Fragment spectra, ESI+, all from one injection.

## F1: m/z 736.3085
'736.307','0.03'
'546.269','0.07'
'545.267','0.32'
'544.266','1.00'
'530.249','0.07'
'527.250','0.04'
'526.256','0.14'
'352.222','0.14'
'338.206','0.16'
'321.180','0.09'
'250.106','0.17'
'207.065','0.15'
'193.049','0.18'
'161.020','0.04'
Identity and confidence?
Likely formula C38H45N3O12 ([M+H]+, ion C38H46N3O12+). Class: Cinnamic acids and derivatives. Eluted at 275 s.
Chance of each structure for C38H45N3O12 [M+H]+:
  0.43 N(1),N(5)-dihydroxyferuloyl-N(10)-sinapoyl spermidine, COc1cc(C=CC(=O)NCCCN(CCCCNC(=O)C=Cc2cc(OC)c(O)c(OC)c2)C(=O)C=Cc2cc(O)c(O)c(OC)c2)cc(O)c1O
  0.20 COc1cc(C=CC(=O)NCCCCN(CCCNC(=O)C=Cc2cc(OC)c(O)c(OC)c2)C(=O)C=Cc2cc(O)c(O)c(OC)c2)cc(O)c1O
  0.37 other
Fragment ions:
  193.049 C10H9O4+
  207.065 C11H11O4+
  250.106 C13H16NO4+
  321.180 C17H25N2O4+
  338.206 C17H28N3O4+
  352.222 C18H30N3O4+
  736.307 C38H46N3O12+ precursor

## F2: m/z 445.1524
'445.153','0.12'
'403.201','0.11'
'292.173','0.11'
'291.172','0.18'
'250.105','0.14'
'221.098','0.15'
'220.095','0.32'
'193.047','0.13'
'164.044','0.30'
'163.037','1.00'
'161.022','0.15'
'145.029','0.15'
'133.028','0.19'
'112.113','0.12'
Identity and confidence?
Not annotated. Eluted at 277 s.

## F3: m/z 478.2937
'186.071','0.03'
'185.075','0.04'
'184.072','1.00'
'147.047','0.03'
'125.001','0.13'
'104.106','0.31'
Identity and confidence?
LPC 15:2, C23H44NO7P, [M+H]+; lysophosphatidylcholine by its class-specific fragments. Eluted at 298 s.
Fragment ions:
  104.106 C5H14NO+
  184.072 C5H15NO4P+

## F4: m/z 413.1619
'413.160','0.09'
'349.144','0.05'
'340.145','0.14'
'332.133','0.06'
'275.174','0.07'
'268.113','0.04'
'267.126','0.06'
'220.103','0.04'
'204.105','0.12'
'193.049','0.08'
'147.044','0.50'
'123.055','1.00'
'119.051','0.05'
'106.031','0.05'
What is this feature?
No confident match or formula. Eluted at 301 s.

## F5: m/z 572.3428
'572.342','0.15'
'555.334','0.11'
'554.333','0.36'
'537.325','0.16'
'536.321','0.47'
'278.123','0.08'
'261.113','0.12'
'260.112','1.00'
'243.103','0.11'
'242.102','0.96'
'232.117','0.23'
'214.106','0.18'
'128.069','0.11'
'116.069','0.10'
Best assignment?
Not annotated. Eluted at 309 s.

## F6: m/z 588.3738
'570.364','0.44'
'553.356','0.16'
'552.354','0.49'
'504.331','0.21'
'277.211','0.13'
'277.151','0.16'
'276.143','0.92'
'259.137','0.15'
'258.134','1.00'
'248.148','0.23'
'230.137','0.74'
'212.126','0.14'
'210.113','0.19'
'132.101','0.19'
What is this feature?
Formula only (level 4): C30H53NO10, [M+H]+. Eluted at 334 s.
Fragment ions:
  132.101 C6H14NO2+
  210.113 C11H16NO3+
  230.137 C11H20NO4+
  248.148 C11H22NO5+
  258.134 C12H20NO5+
  276.143 C12H22NO6+
  504.331 C29H46NO6+
  552.354 C30H50NO8+
  570.364 C30H52NO9+

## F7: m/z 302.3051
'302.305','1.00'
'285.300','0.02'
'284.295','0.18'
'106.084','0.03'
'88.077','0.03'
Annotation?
The ion is C18H40NO2+. Eluted at 387 s.
Fragment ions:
  284.295 C18H38NO+
  302.305 C18H40NO2+ precursor

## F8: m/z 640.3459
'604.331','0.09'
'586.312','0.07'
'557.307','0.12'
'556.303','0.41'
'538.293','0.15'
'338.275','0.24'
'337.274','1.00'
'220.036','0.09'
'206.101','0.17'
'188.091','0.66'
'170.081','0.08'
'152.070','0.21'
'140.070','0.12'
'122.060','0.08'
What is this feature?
Likely formula C29H54NO12P ([M+H]+, ion C29H55NO12P+). Class: Glycerophospholipids. Eluted at 398 s.
Chance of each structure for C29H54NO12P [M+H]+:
  0.44 CCCCCC=CCC=CCCCCCCCC(=O)OCC(O)COP(=O)(O)OCCNCC1(O)OCC(O)C(O)C1O
  0.27 CCCCCC=CCC=CCCCCCCCC(=O)OC(CO)COP(=O)(O)OCCNCC1(O)OCC(O)C(O)C1O
  0.06 Hexosyl LPE 18:2, CCCCCC=CCC=CCCCCCCCC(=O)OC(CO)COP(=O)(O)OCCNC1OC(CO)C(O)C(O)C1O
  0.23 other
Fragment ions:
  122.060 C7H8NO+
  140.070 C7H10NO2+
  152.070 C8H10NO2+
  170.081 C8H12NO3+
  188.091 C8H14NO4+
  206.101 C8H16NO5+
  220.036 C7H11NO5P+
  337.274 C21H37O3+
  538.293 C28H45NO7P+
  556.303 C28H47NO8P+
  586.312 C29H49NO9P+

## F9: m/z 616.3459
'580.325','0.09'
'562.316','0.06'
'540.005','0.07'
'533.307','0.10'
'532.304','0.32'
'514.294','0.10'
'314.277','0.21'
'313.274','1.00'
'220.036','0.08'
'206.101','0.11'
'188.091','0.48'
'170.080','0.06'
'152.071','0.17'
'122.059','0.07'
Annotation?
Likely formula C27H54NO12P ([M+H]+, ion C27H55NO12P+). Class: Glycerophospholipids. Eluted at 408 s.
Chance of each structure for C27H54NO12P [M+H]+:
  0.41 CCCCCCCCCCCCCCCC(=O)OCC(O)COP(=O)(O)OCCNCC1(O)OCC(O)C(O)C1O
  0.13 CCCCCCCCCCCCCCCC(=O)OC(CO)COP(=O)(O)OCCNCC1(O)OCC(O)C(O)C1O
  0.46 other
Fragment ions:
  122.059 C7H8NO+
  170.080 C8H12NO3+
  188.091 C8H14NO4+
  206.101 C8H16NO5+
  220.036 C7H11NO5P+
  313.274 C19H37O3+
  514.294 C26H45NO7P+
  532.304 C26H47NO8P+
  580.325 C27H51NO10P+

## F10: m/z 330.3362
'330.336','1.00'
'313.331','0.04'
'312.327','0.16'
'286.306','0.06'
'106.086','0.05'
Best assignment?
The ion is C20H44NO2+. Class: Fatty Acyls. Eluted at 426 s.
Fragment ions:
  312.327 C20H42NO+
  330.336 C20H44NO2+ precursor

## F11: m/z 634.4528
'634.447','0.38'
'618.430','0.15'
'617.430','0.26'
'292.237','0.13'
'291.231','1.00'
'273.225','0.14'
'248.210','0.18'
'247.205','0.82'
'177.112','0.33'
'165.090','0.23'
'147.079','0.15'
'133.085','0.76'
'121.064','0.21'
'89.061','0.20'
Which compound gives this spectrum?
Tentative: Nonoxynol-9 (C33H60O10, [M+NH4]+), CCCCCCCCCc1ccc(OCCOCCOCCOCCOCCOCCOCCOCCOCCO)cc1, or a close isomer. Eluted at 457 s.
Fragment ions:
  121.064 C8H9O+
  133.085 C6H13O3+
  147.079 C10H11O+
  165.090 C10H13O2+
  177.112 C8H17O4+
  247.205 C17H27O+
  291.231 C19H31O2+
  634.447 C33H64NO10+ precursor

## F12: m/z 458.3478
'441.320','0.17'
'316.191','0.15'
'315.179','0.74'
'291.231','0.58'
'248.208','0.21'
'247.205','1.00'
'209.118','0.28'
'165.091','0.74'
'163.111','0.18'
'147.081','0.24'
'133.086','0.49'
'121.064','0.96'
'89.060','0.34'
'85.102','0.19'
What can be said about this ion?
Likely formula C25H44O6 ([M+NH4]+, ion C25H48NO6+). Class: Benzene and substituted derivatives. Eluted at 461 s.
Chance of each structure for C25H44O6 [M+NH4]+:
  0.43 CCCCCCC(C)(C)c1ccc(OCCOCCOCCOCCOCCO)cc1
  0.11 CCCCCCCCCc1ccc(OCCOCCOCCOCCOCCO)cc1
  0.04 CCCCCC(C)(CC)c1ccc(OCCOCCOCCOCCOCCO)cc1
  0.04 CCC(C)CCC(CC)c1ccc(OCCOCCOCCOCCOCCO)cc1
  0.38 other
Fragment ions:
  121.064 C8H9O+
  163.111 C11H15O+
  165.091 C10H13O2+
  209.118 C12H17O3+
  247.205 C17H27O+
  315.179 C16H27O6+
  441.320 C25H45O6+

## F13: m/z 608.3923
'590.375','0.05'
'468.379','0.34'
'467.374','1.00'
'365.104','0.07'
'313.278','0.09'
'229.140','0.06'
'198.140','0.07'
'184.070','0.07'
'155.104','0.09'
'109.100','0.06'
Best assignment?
The ion is C30H59NO9P+. Eluted at 479 s.
Fragment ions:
  109.100 C8H13+
  467.374 C28H51O5+

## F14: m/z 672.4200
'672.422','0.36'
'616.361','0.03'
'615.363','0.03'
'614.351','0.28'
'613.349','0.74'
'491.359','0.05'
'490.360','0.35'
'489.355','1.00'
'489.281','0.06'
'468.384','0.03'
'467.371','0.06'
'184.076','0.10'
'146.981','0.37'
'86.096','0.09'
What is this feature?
[M+Na]+ of PC 25:1;O, C33H64NO9P. Eluted at 483 s.
Fragment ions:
  86.096 C5H12N+
  146.981 C2H5NaO4P+
  184.076 C12H10NO+
  613.349 C30H55NaO9P+
  672.422 C33H64NNaO9P+ precursor

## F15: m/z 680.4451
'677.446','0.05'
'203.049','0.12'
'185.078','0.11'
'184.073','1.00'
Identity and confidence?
The ion is C34H67NO10P+. Class: Glycerophospholipids. Eluted at 498 s.
Fragment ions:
  184.073 C5H15NO4P+

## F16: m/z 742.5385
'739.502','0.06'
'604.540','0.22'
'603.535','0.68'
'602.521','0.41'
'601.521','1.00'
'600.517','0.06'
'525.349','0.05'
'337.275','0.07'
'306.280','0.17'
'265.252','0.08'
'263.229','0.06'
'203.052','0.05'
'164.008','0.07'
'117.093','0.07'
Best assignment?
phosphatidylethanolamine; PE 36:3; C41H76NO8P; [M+H]+. Only the total of carbons and double bonds is known. Eluted at 580 s.
Fragment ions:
  265.252 C18H33O+
  603.535 C39H71O4+

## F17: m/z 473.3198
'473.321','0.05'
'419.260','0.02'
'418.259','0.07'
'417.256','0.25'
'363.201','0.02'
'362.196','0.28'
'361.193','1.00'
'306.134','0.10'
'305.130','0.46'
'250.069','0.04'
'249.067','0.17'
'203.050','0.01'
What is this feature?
Likely formula C29H45O3P ([M+H]+, ion C29H46O3P+). Eluted at 587 s.
Chance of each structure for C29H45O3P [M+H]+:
  0.25 CC(C)(C)c1ccc(OP(C)(=O)Oc2ccc(C(C)(C)C)cc2C(C)(C)C)c(C(C)(C)C)c1
  0.14 bis(2,4-ditert-butylphenyl) methyl phosphite, COP(Oc1ccc(C(C)(C)C)cc1C(C)(C)C)Oc1ccc(C(C)(C)C)cc1C(C)(C)C
  0.11 Cc1cc(C(C)(C)C)c(OP(O)Oc2ccc(C(C)(C)C)cc2C(C)(C)C)c(C(C)(C)C)c1
  0.50 other
Fragment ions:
  249.067 C13H14O3P+
  305.130 C17H22O3P+
  361.193 C21H30O3P+
  417.256 C25H38O3P+
  473.321 C29H46O3P+ precursor

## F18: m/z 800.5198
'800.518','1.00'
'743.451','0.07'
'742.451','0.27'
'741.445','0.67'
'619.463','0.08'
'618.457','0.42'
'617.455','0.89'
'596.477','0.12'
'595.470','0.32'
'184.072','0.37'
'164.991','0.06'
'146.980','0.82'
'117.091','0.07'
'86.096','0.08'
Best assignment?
Likely formula C44H76NO8P ([M+Na]+, ion C44H76NNaO8P+). Class: Glycerophospholipids. Eluted at 599 s.
Fragment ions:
  86.096 C5H12N+
  117.091 C6H13O2+
  164.991 C2H7NaO5P+
  741.445 C41H67NaO8P+
  800.518 C44H76NNaO8P+ precursor

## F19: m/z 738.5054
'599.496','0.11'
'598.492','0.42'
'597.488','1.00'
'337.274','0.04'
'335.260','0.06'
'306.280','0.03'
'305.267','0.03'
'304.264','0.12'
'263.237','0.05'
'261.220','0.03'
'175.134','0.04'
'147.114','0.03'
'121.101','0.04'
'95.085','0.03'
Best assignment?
Level 3: PE 36:5 | C41H72NO8P | [M+H]+. Eluted at 609 s.
Fragment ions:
  121.101 C9H13+
  263.237 C18H31O+
  304.264 C20H34NO+
  337.274 C21H37O3+
  597.488 C39H65O4+

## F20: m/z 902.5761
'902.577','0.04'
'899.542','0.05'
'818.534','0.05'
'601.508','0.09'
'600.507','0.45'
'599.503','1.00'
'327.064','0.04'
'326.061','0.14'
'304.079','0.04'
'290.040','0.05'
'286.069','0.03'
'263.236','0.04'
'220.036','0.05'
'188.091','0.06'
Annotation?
Likely formula C47H84NO13P ([M+H]+, ion C47H85NO13P+). Class: Glycerophospholipids. Eluted at 612 s.
Chance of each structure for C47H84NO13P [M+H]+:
  0.22 CCCCCC=CCC=CCCCCCCCC(=O)OCC(COP(=O)(O)OCCNCC1(O)OCC(O)C(O)C1O)OC(=O)CCCCCCCC=CCC=CCCCCC (in silico)
  0.78 other
Fragment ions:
  188.091 C8H14NO4+
  220.036 C7H11NO5P+
  599.503 C39H67O4+
  902.577 C47H85NO13P+ precursor

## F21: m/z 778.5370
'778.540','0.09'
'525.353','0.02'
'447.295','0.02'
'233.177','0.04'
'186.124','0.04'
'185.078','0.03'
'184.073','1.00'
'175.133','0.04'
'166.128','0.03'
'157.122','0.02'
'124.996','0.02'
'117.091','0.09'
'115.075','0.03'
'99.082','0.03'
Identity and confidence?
PC 36:6, C44H76NO8P, [M+H]+; phosphatidylcholine by its class-specific fragments. Eluted at 632 s.
Fragment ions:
  117.091 C6H13O2+
  175.133 C9H19O3+
  184.073 C5H15NO4P+
  778.540 C44H77NO8P+ precursor

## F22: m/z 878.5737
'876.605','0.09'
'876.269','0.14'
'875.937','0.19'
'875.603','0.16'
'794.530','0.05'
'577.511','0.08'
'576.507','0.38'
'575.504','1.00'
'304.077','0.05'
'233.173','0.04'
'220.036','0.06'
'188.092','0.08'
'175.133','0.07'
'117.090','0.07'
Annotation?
Likely formula C45H84NO13P ([M+H]+, ion C45H85NO13P+). Class: Glycerophospholipids. Eluted at 642 s.
Chance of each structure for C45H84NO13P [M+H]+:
  0.29 CCCCCC=CCC=CCCCCCCCC(=O)OC(COC(=O)CCCCCCCCCCCCCCC)COP(=O)(O)OCCNCC1(O)OCC(O)C(O)C1O
  0.71 other
Fragment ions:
  175.133 C9H19O3+
  188.092 C8H14NO4+
  220.036 C7H11NO5P+
  233.173 C12H25O4+
  304.077 C8H19NO9P+
  575.504 C37H67O4+
  794.530 C44H77NO9P+

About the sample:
Source given for the study: food metagenome
Mass spectrometer: maXis
Preparation in this study: Ethanol extraction of food samples; C18 reversed-phase UHPLC on a Bruker maXis Impact, positive-mode LC-MS/MS.
This injection: method: C18 RP-UHPLC, positive mode, maXis Impact; extract: ethanol; material: pine nuts from club med salad; food group: Pine_nuts_Pignolias
Study: GFOP - Food - Plate15 grain
MassIVE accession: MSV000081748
